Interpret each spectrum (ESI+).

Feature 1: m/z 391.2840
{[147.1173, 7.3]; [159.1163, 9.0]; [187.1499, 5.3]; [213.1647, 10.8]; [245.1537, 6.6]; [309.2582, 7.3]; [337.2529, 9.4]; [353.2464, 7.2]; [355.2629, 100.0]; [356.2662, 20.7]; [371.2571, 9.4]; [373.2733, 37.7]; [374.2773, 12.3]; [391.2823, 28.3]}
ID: Ion formula C24H39O4+; adduct and structure open. Class: Steroids and steroid derivatives. (p = 1.00). Retention 289 s.
Assigned peaks: m/z 391.2823 C24H39O4+ precursor; m/z 373.2733 C24H37O3+ loss of H2O; m/z 355.2629 C24H35O2+ loss of 2 H2O; m/z 337.2529 C24H33O+ loss of 3 H2O; m/z 309.2582 C23H33+ loss of CH6O4; m/z 245.1537 C16H21O2+; m/z 213.1647 C16H21+; m/z 159.1163 C12H15+; m/z 147.1173 C11H15+

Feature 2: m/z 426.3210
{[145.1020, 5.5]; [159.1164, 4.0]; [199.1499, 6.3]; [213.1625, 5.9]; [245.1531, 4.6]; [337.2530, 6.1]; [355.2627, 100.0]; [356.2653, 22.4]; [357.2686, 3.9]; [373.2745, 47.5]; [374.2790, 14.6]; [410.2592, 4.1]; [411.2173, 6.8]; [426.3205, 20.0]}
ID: Level 2: cholic acid | C24H40O5 | [M+NH4]+ | CC(CCC(=O)O)C1CCC2C3C(O)CC4CC(O)CCC4(C)C3CC(O)C12C. Compound class: Steroids and steroid derivatives. Retention 347 s.
Assigned peaks: m/z 426.3205 C24H44NO5+ precursor; m/z 373.2745 C24H37O3+ loss of 2 H2O + NH3; m/z 355.2627 C24H35O2+ loss of H9NO3; m/z 337.2530 C24H33O+ loss of H11NO4; m/z 159.1164 C12H15+; m/z 145.1020 C11H13+

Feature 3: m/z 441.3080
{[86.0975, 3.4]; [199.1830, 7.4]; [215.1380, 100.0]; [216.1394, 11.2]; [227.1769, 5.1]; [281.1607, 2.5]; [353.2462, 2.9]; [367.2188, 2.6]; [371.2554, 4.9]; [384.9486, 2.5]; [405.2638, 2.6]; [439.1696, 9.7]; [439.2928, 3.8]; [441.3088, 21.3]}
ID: Likely formula C22H40N4O5 ([M+H]+, ion C22H41N4O5+). Class: Polypeptides. (p = 0.93). Retention 245 s.
Assigned peaks: m/z 441.3088 C22H41N4O5+ precursor; m/z 371.2554 C19H35N2O5+ loss of C3H6N2; m/z 215.1380 C10H19N2O3+
Possible structures for C22H40N4O5 [M+H]+ (probability): CC(C)CC(N)C(=O)NC(CC(C)C)C(=O)N1CCCC1C(=O)NC(C(=O)O)C(C)C (in silico): 5%; CCC(C)C(NC(=O)C(N)CC(C)C)C(=O)N1CCCC1C(=O)NC(C(=O)O)C(C)C (in silico): 3%; CCC(C)C(N)C(=O)NC(CC(C)C)C(=O)N1CCCC1C(=O)NC(C(=O)O)C(C)C (in silico): 3%; not listed: 89%

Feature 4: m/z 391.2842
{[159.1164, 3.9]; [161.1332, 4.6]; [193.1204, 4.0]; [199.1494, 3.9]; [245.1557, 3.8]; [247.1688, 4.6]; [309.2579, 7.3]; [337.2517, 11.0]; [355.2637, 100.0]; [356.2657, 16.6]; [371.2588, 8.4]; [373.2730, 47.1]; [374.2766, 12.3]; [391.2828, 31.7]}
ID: Ion formula C24H39O4+; adduct and structure open. Class: Steroids and steroid derivatives. (p = 1.00). Retention 290 s.
Assigned peaks: m/z 391.2828 C24H39O4+ precursor; m/z 373.2730 C24H37O3+ loss of H2O; m/z 355.2637 C24H35O2+ loss of 2 H2O; m/z 337.2517 C24H33O+ loss of 3 H2O; m/z 309.2579 C23H33+ loss of CH6O4; m/z 247.1688 C16H23O2+; m/z 161.1332 C12H17+

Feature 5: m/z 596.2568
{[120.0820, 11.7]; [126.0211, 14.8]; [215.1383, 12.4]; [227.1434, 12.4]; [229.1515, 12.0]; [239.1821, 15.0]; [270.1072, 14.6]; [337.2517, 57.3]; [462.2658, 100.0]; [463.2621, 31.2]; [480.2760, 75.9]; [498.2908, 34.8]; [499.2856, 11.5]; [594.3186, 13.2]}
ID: Ion formula C26H46NO10S2+; adduct and structure open. Class: Steroids and steroid derivatives. (p = 0.94). Retention 242 s.
Assigned peaks: m/z 498.2908 C26H44NO6S+ loss of H2O4S; m/z 337.2517 C24H33O+; m/z 270.1072 C17H18OS+•; m/z 239.1821 C15H27S+; m/z 227.1434 C16H19O+; m/z 126.0211 C2H8NO3S+
Possible structures for C26H45NO10S2 [M+H]+ (probability): 3-Sulfocholyltaurine, CC(CCC(=O)NCCS(=O)(=O)O)C1CCC2C3C(O)CC4CC(OS(=O)(=O)O)CCC4(C)C3CC(O)C12C: 19%; not listed: 81%

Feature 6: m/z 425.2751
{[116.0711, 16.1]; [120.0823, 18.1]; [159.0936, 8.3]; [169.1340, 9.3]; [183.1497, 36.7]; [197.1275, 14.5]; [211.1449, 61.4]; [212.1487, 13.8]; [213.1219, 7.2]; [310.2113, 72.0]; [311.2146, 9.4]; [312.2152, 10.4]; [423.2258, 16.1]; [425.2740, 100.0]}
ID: Likely formula C21H36N4O5 ([M+H]+, ion C21H37N4O5+). (p = 0.95). Retention 182 s.
Assigned peaks: m/z 425.2740 C21H37N4O5+ precursor; m/z 312.2152 C15H28N4O3+•; m/z 310.2113 C16H28N3O3+; m/z 211.1449 C11H19N2O2+; m/z 197.1275 C10H17N2O2+; m/z 183.1497 C10H19N2O+; m/z 169.1340 C9H17N2O+; m/z 116.0711 C5H10NO2+
Possible structures for C21H36N4O5 [M+H]+ (probability): CC(C)CC(N)C(=O)N1CCCC1C(=O)NC(C(=O)N1CCCC1C(=O)O)C(C)C (in silico): 7%; CCC(C)C(N)C(=O)N1CCCC1C(=O)NC(C(=O)N1CCCC1C(=O)O)C(C)C (in silico): 5%; not listed: 88%

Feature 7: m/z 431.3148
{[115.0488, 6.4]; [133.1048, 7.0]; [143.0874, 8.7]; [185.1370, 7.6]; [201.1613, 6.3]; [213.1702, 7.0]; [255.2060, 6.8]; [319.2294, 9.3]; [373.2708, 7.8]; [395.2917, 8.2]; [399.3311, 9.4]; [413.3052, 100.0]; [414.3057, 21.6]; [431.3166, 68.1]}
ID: Ion formula C27H43O4+; adduct and structure open. (p = 0.99). Retention 305 s.
Assigned peaks: m/z 431.3166 C27H43O4+ precursor; m/z 413.3052 C27H41O3+ loss of H2O

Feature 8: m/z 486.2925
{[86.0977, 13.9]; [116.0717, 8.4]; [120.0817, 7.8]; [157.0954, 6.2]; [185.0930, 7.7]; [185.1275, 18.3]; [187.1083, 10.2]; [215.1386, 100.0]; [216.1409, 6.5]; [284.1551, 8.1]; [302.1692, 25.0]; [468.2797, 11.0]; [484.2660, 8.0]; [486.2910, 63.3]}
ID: Likely formula C22H39N5O7 ([M+H]+, ion C22H40N5O7+). Class: Polypeptides. (p = 0.92). Retention 148 s.
Assigned peaks: m/z 486.2910 C22H40N5O7+ precursor; m/z 468.2797 C22H38N5O6+ loss of H2O; m/z 284.1551 C8H22N5O6+; m/z 215.1386 C10H19N2O3+; m/z 187.1083 C8H15N2O3+; m/z 185.0930 C8H13N2O3+; m/z 120.0817 C8H10N+
Possible structures for C22H39N5O7 [M+H]+ (probability): CC(C)CC(N)C(=O)NC(C)C(=O)NC(CO)C(=O)N1CCCC1C(=O)NC(C(=O)O)C(C)C (in silico): 9%; CC(C)CC(NC(=O)C(C)N)C(=O)NC(CO)C(=O)N1CCCC1C(=O)NC(C(=O)O)C(C)C (in silico): 3%; not listed: 88%

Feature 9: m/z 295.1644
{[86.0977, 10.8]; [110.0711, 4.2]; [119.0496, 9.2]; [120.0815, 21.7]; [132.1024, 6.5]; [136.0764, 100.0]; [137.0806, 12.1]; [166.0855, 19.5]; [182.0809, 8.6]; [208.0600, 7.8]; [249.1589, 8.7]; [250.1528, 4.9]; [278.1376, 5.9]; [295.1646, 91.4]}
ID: Tentative: H-Tyr-Leu-OH (C15H22N2O4, [M+H]+), C(CC(C)C)(NC(=O)C(N)Cc1ccc(O)cc1)C(=O)O, or a close isomer. Compound class: Organic acids and derivatives > Carboxylic acids and derivatives. Retention 129 s.
Assigned peaks: m/z 295.1646 C15H23N2O4+ precursor; m/z 278.1376 C15H20NO4+ loss of NH3; m/z 249.1589 C14H21N2O2+ loss of CH2O2; m/z 166.0855 C9H12NO2+; m/z 136.0764 C8H10NO+; m/z 132.1024 C6H14NO2+; m/z 120.0815 C8H10N+; m/z 119.0496 C8H7O+

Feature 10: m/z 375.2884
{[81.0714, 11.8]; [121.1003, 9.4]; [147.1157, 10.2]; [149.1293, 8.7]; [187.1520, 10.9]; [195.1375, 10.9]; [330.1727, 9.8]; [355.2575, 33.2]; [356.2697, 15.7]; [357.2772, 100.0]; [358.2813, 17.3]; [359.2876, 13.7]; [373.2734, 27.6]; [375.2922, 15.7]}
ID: Ion formula C24H39O3+; adduct and structure open. (p = 0.99). Retention 375 s.
Assigned peaks: m/z 375.2922 C24H39O3+ precursor; m/z 357.2772 C24H37O2+ loss of H2O; m/z 356.2697 C24H36O2+•; m/z 195.1375 C12H19O2+; m/z 121.1003 C9H13+

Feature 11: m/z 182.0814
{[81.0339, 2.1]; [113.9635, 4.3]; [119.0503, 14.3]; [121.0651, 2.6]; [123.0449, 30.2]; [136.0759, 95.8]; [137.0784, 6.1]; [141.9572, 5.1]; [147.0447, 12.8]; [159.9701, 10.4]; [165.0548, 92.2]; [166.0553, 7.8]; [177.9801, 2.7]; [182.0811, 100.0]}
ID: Putatively Tyrosine (C9H11NO3, [M+H]+): C(N)(Cc1ccc(O)cc1)C(=O)O. Belongs to Organic acids and derivatives > Carboxylic acids and derivatives. Retention 21 s.
Assigned peaks: m/z 182.0811 C9H12NO3+ precursor; m/z 165.0548 C9H9O3+ loss of NH3; m/z 147.0447 C9H7O2+ loss of H2O + NH3; m/z 136.0759 C8H10NO+ loss of CH2O2; m/z 123.0449 C7H7O2+ loss of C2H5NO

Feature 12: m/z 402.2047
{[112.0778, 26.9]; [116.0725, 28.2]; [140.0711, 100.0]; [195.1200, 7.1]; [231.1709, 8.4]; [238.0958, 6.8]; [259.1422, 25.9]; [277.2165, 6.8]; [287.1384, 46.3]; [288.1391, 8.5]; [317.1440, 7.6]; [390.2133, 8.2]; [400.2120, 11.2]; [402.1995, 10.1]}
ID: Likely formula C21H27N3O5 ([M+H]+, ion C21H28N3O5+). Class: Polypeptides. (p = 0.92). Retention 207 s.
Assigned peaks: m/z 402.1995 C21H28N3O5+ precursor; m/z 287.1384 C16H19N2O3+; m/z 231.1709 C11H23N2O3+; m/z 140.0711 C7H10NO2+
Possible structures for C21H27N3O5 [M+H]+ (probability): CC(=O)N1CCCC1C(=O)NC(Cc1ccccc1)C(=O)N1CCCC1C(=O)O (in silico): 23%; not listed: 77%

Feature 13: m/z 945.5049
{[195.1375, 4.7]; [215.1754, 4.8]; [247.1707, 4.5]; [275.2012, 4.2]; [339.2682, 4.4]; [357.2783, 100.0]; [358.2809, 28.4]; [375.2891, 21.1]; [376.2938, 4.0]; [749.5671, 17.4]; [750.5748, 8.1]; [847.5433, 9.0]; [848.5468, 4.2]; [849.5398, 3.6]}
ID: Ion formula C48H81O14S2+; adduct and structure open. Class: Steroids and steroid derivatives. (p = 0.99). Retention 341 s.
Assigned peaks: m/z 847.5433 C48H79O10S+ loss of H2O4S; m/z 375.2891 C24H39O3+; m/z 357.2783 C24H37O2+; m/z 339.2682 C24H35O+; m/z 275.2012 C18H27O2+; m/z 195.1375 C12H19O2+

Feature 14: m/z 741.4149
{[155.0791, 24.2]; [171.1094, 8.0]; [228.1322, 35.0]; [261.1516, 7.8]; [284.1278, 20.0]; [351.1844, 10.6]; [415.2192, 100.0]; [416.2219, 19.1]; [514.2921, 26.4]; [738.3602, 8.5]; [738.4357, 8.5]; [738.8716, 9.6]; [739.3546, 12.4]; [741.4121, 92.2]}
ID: Formula C40H50F2N10O2 ([M+H]+), rings plus double bonds: 20. No structure assigned. Retention 192 s.
Assigned peaks: m/z 741.4121 C40H51F2N10O2+ precursor; m/z 284.1278 C10H15FN7O2+

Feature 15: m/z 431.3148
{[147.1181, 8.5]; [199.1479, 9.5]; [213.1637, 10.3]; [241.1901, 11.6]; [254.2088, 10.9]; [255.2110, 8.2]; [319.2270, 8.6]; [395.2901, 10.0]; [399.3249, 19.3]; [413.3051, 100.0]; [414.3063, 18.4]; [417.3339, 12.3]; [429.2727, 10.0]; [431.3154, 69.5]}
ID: Ion formula C27H43O4+; adduct and structure open. (p = 1.00). Retention 307 s.
Assigned peaks: m/z 431.3154 C27H43O4+ precursor; m/z 413.3051 C27H41O3+ loss of H2O; m/z 319.2270 C20H31O3+; m/z 255.2110 C19H27+; m/z 213.1637 C16H21+; m/z 199.1479 C15H19+

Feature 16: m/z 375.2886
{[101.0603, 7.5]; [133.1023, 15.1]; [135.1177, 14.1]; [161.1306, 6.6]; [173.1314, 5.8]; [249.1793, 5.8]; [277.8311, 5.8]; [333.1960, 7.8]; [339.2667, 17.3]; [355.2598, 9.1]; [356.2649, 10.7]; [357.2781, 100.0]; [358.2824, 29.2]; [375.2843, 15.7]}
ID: Ion formula C24H39O3+; adduct and structure open. (p = 1.00). Retention 377 s.
Assigned peaks: m/z 357.2781 C24H37O2+ loss of H2O; m/z 339.2667 C24H35O+ loss of 2 H2O; m/z 135.1177 C10H15+; m/z 101.0603 C5H9O2+

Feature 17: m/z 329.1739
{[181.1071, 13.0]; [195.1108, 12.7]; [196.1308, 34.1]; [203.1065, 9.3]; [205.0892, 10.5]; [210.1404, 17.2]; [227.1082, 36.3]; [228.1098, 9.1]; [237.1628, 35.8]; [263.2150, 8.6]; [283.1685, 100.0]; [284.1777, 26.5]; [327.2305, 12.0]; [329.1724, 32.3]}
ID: Ion formula C20H25O4+; adduct and structure open. (p = 0.98). Retention 298 s.
Assigned peaks: m/z 329.1724 C20H25O4+ precursor; m/z 284.1777 C19H24O2+•; m/z 283.1685 C19H23O2+ loss of CH2O2; m/z 237.1628 C18H21+ loss of C2H4O4; m/z 210.1404 C16H18+•; m/z 203.1065 C13H15O2+

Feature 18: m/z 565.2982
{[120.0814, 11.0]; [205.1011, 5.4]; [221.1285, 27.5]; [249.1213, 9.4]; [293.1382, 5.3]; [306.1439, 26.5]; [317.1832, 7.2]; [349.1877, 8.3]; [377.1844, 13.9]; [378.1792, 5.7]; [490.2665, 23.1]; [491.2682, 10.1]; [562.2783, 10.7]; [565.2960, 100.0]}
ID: Likely formula C26H40N6O8 ([M+H]+, ion C26H41N6O8+). Class: Polypeptides. (p = 0.94). Retention 168 s.
Assigned peaks: m/z 565.2960 C26H41N6O8+ precursor; m/z 490.2665 C24H36N5O6+ loss of C2H5NO2; m/z 377.1844 C23H25N2O3+; m/z 349.1877 C17H25N4O4+; m/z 306.1439 C15H20N3O4+; m/z 293.1382 C16H21O5+; m/z 221.1285 C12H17N2O2+; m/z 205.1011 C16H13+; m/z 120.0814 C8H10N+

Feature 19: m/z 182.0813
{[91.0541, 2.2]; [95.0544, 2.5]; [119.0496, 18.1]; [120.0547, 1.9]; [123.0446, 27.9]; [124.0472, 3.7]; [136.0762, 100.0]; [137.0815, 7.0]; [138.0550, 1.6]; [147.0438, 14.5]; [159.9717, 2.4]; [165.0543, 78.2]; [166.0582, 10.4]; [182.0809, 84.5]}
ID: Neutral formula C9H11NO3 ([M+H]+); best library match Tyrosine, SMILES NC(Cc1ccc(O)cc1)C(=O)O. (Organic acids and derivatives > Carboxylic acids and derivatives). Retention 18 s.
Assigned peaks: m/z 182.0809 C9H12NO3+ precursor; m/z 165.0543 C9H9O3+ loss of NH3; m/z 147.0438 C9H7O2+ loss of H2O + NH3; m/z 136.0762 C8H10NO+ loss of CH2O2; m/z 123.0446 C7H7O2+ loss of C2H5NO; m/z 119.0496 C8H7O+ loss of CH5NO2; m/z 91.0541 C7H7+ loss of C2H5NO3

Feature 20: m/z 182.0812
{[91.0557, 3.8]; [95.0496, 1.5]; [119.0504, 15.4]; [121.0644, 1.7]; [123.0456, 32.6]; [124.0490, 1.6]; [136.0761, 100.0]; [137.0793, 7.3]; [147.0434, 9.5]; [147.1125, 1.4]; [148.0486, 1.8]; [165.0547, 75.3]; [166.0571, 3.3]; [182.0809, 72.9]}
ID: C9H11NO3, seen as [M+H]+. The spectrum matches Tyrosine, NC(Cc1ccc(O)cc1)C(=O)O (MSI level 2). Class: Carboxylic acids and derivatives. Retention 19 s.
Assigned peaks: m/z 182.0809 C9H12NO3+ precursor; m/z 165.0547 C9H9O3+ loss of NH3; m/z 147.0434 C9H7O2+ loss of H2O + NH3; m/z 136.0761 C8H10NO+ loss of CH2O2; m/z 121.0644 C8H9O+ loss of CH3NO2; m/z 95.0496 C6H7O+ loss of C3H5NO2

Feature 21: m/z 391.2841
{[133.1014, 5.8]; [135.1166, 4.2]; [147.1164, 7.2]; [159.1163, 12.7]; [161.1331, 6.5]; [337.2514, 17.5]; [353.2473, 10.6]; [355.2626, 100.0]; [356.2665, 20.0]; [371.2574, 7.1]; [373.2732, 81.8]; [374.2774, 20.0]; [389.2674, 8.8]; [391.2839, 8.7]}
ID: Ion formula C24H39O4+; adduct and structure open. Class: Steroids and steroid derivatives. (p = 1.00). Retention 316 s.
Assigned peaks: m/z 391.2839 C24H39O4+ precursor; m/z 373.2732 C24H37O3+ loss of H2O; m/z 355.2626 C24H35O2+ loss of 2 H2O; m/z 337.2514 C24H33O+ loss of 3 H2O; m/z 161.1331 C12H17+; m/z 159.1163 C12H15+; m/z 147.1164 C11H15+; m/z 135.1166 C10H15+; m/z 133.1014 C10H13+

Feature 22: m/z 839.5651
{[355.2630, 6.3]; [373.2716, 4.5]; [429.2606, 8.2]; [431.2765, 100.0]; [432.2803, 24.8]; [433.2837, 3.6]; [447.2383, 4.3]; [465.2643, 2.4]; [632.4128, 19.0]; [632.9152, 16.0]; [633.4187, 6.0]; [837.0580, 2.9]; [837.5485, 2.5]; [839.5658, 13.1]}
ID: Ion formula C48H80NaO10+; adduct and structure open. Class: Steroids and steroid derivatives. (p = 1.00). Retention 324 s.
Assigned peaks: m/z 839.5658 C48H80NaO10+ precursor; m/z 447.2383 C25H35O7+; m/z 431.2765 C24H40NaO5+; m/z 429.2606 C24H38NaO5+; m/z 373.2716 C22H38NaO3+; m/z 355.2630 C24H35O2+

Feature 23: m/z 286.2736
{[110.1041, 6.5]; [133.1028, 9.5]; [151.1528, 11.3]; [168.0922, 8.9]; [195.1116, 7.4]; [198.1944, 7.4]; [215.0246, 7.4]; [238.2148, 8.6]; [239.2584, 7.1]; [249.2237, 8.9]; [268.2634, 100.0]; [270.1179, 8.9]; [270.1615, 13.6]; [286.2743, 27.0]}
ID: Ion formula C17H36NO2+; adduct and structure open. (p = 0.98). Retention 397 s.
Assigned peaks: m/z 286.2743 C17H36NO2+ precursor; m/z 268.2634 C17H34NO+ loss of H2O

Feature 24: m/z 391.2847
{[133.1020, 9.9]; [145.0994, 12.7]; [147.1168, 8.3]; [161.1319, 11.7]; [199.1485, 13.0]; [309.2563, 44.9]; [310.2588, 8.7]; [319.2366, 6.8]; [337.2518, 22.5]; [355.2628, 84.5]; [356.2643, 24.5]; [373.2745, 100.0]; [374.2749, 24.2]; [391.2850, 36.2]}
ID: Level 3: C24H38O4 | [M+H]+ | 12-Ketolithocholic acid or isomer | CC(CCC(=O)O)C1CCC2C3CCC4CC(O)CCC4(C)C3CC(=O)C12C. Belongs to Lipids and lipid-like molecules / Steroids and steroid derivatives. Retention 381 s.
Assigned peaks: m/z 391.2850 C24H39O4+ precursor; m/z 373.2745 C24H37O3+ loss of H2O; m/z 355.2628 C24H35O2+ loss of 2 H2O; m/z 337.2518 C24H33O+ loss of 3 H2O; m/z 309.2563 C23H33+ loss of CH6O4; m/z 199.1485 C15H19+; m/z 161.1319 C12H17+

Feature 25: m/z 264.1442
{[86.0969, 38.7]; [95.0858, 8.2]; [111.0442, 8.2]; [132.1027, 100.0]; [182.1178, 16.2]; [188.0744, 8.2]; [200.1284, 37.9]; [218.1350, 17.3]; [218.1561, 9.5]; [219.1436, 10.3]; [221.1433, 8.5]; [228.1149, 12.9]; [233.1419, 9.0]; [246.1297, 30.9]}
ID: Ion formula C11H22NO6+; adduct and structure open. Class: Carboxylic acids and derivatives. (p = 0.93). Retention 38 s.
Assigned peaks: m/z 200.1284 C10H18NO3+ loss of CH2O2 + H2O; m/z 182.1178 C10H16NO2+ loss of CH6O4; m/z 132.1027 C6H14NO2+; m/z 111.0442 C6H7O2+; m/z 95.0858 C7H11+; m/z 86.0969 C5H12N+

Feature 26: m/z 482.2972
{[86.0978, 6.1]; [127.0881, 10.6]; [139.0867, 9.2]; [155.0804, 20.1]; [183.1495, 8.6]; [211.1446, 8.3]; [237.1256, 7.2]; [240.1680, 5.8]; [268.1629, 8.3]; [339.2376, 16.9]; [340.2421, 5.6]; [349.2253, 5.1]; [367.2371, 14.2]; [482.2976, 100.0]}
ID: Likely formula C23H39N5O6 ([M+H]+, ion C23H40N5O6+). Class: Polypeptides. (p = 0.93). Retention 157 s.
Assigned peaks: m/z 482.2976 C23H40N5O6+ precursor; m/z 339.2376 C17H31N4O3+; m/z 237.1256 C15H15N3+•; m/z 211.1446 C11H19N2O2+; m/z 183.1495 C10H19N2O+; m/z 155.0804 C5H9N5O+•; m/z 139.0867 C7H11N2O+

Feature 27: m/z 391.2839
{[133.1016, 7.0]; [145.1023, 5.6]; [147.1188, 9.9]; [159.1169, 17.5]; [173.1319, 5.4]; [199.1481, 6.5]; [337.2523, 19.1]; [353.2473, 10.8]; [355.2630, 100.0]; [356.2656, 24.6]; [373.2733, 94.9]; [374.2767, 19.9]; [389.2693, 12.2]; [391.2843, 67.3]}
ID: Ion formula C24H39O4+; adduct and structure open. Class: Steroids and steroid derivatives. (p = 1.00). Retention 323 s.
Assigned peaks: m/z 391.2843 C24H39O4+ precursor; m/z 373.2733 C24H37O3+ loss of H2O; m/z 355.2630 C24H35O2+ loss of 2 H2O; m/z 337.2523 C24H33O+ loss of 3 H2O; m/z 199.1481 C15H19+; m/z 173.1319 C13H17+; m/z 159.1169 C12H15+; m/z 133.1016 C10H13+

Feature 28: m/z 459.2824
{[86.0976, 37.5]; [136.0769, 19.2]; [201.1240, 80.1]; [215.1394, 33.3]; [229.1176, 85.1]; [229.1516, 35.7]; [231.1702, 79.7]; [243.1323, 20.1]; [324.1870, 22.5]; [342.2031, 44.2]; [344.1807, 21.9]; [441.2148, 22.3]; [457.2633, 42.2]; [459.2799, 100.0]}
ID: Likely formula C21H38N4O7 ([M+H]+, ion C21H39N4O7+). (p = 0.93). Retention 164 s.
Assigned peaks: m/z 459.2799 C21H39N4O7+ precursor; m/z 344.1807 C15H26N3O6+; m/z 342.2031 C16H28N3O5+; m/z 231.1702 C11H23N2O3+; m/z 229.1176 C10H17N2O4+; m/z 215.1394 C10H19N2O3+; m/z 201.1240 C9H17N2O3+

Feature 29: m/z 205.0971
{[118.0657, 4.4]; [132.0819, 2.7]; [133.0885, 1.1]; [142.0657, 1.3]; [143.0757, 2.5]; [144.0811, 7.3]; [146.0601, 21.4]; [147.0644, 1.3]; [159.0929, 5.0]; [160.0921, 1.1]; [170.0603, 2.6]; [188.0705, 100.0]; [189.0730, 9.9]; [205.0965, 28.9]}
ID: Tryptophan, C11H12N2O2, [M+H]+, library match (level 2). SMILES NC(Cc1c[nH]c2ccccc12)C(=O)O Ambiguous: O=C(O)CNCc1c[nH]c2ccccc12 fits too. (Organoheterocyclic compounds / Indoles and derivatives). Retention 110 s.
Assigned peaks: m/z 205.0965 C11H13N2O2+ precursor; m/z 188.0705 C11H10NO2+ loss of NH3; m/z 170.0603 C11H8NO+ loss of H2O + NH3; m/z 146.0601 C9H8NO+ loss of C2H5NO; m/z 144.0811 C10H10N+ loss of CH3NO2; m/z 118.0657 C8H8N+ loss of C3H5NO2

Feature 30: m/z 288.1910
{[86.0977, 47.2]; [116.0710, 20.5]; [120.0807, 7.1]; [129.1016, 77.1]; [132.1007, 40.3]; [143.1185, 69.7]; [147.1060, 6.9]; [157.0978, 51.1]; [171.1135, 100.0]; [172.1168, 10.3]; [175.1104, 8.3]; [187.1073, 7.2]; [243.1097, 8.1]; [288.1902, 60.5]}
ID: Likely formula C13H25N3O4 ([M+H]+, ion C13H26N3O4+). (p = 0.96). Retention 140 s.
Assigned peaks: m/z 288.1902 C13H26N3O4+ precursor; m/z 187.1073 C8H15N2O3+; m/z 171.1135 C8H15N2O2+; m/z 157.0978 C7H13N2O2+; m/z 143.1185 C7H15N2O+; m/z 129.1016 C6H13N2O+; m/z 120.0807 C8H10N+; m/z 116.0710 C5H10NO2+
Possible structures for C13H25N3O4 [M+H]+ (probability): Gly-Val-Leu, CC(C)CC(NC(=O)C(NC(=O)CN)C(C)C)C(=O)O: 16%; Gly-Leu-Val, CC(C)CC(NC(=O)CN)C(=O)NC(C(=O)O)C(C)C: 11%; Gly-Val-Ile, CCC(C)C(NC(=O)C(NC(=O)CN)C(C)C)C(=O)O: 9%; Gly-Ile-Val, CCC(C)C(NC(=O)CN)C(=O)NC(C(=O)O)C(C)C: 7%; not listed: 57%

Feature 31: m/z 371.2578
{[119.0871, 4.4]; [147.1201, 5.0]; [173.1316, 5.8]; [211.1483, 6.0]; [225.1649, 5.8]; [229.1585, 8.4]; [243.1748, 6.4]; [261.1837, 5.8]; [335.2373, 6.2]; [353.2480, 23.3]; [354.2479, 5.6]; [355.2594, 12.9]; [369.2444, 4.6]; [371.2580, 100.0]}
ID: Ion formula C24H35O3+; adduct and structure open. (p = 1.00). Retention 276 s.
Assigned peaks: m/z 371.2580 C24H35O3+ precursor; m/z 353.2480 C24H33O2+ loss of H2O; m/z 335.2373 C24H31O+ loss of 2 H2O; m/z 261.1837 C17H25O2+; m/z 243.1748 C17H23O+; m/z 229.1585 C16H21O+; m/z 225.1649 C17H21+; m/z 211.1483 C16H19+; m/z 173.1316 C13H17+

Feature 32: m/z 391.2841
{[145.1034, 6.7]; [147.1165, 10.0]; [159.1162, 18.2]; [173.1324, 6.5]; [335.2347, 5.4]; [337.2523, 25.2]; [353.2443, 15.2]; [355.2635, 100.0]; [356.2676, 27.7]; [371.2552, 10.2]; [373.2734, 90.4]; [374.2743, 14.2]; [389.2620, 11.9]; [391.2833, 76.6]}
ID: C24H38O4, [M+H]+: 3a,7k-chenodeoxy-cholic-acid or an isomer (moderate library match). CC(CCC(=O)O)C1CCC2C3C(=O)CC4CC(O)CCC4(C)C3CCC12C. (Steroids and steroid derivatives). Retention 326 s.
Assigned peaks: m/z 391.2833 C24H39O4+ precursor; m/z 373.2734 C24H37O3+ loss of H2O; m/z 355.2635 C24H35O2+ loss of 2 H2O; m/z 337.2523 C24H33O+ loss of 3 H2O; m/z 173.1324 C13H17+; m/z 159.1162 C12H15+

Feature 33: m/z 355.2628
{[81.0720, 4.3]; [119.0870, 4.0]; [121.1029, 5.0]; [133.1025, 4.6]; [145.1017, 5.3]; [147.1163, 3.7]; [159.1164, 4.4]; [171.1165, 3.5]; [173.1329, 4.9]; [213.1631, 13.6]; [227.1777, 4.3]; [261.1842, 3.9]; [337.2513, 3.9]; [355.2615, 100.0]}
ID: Ion formula C24H35O2+; adduct and structure open. Class: Steroids and steroid derivatives. Possibly formed in the source. (p = 1.00). Retention 288 s.
Assigned peaks: m/z 355.2615 C24H35O2+ precursor; m/z 337.2513 C24H33O+ loss of H2O; m/z 261.1842 C17H25O2+ loss of C7H10; m/z 213.1631 C16H21+; m/z 173.1329 C13H17+; m/z 171.1165 C13H15+; m/z 159.1164 C12H15+; m/z 147.1163 C11H15+; m/z 145.1017 C11H13+

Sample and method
Source: Mus musculus
Acquired on: maXis
Preparation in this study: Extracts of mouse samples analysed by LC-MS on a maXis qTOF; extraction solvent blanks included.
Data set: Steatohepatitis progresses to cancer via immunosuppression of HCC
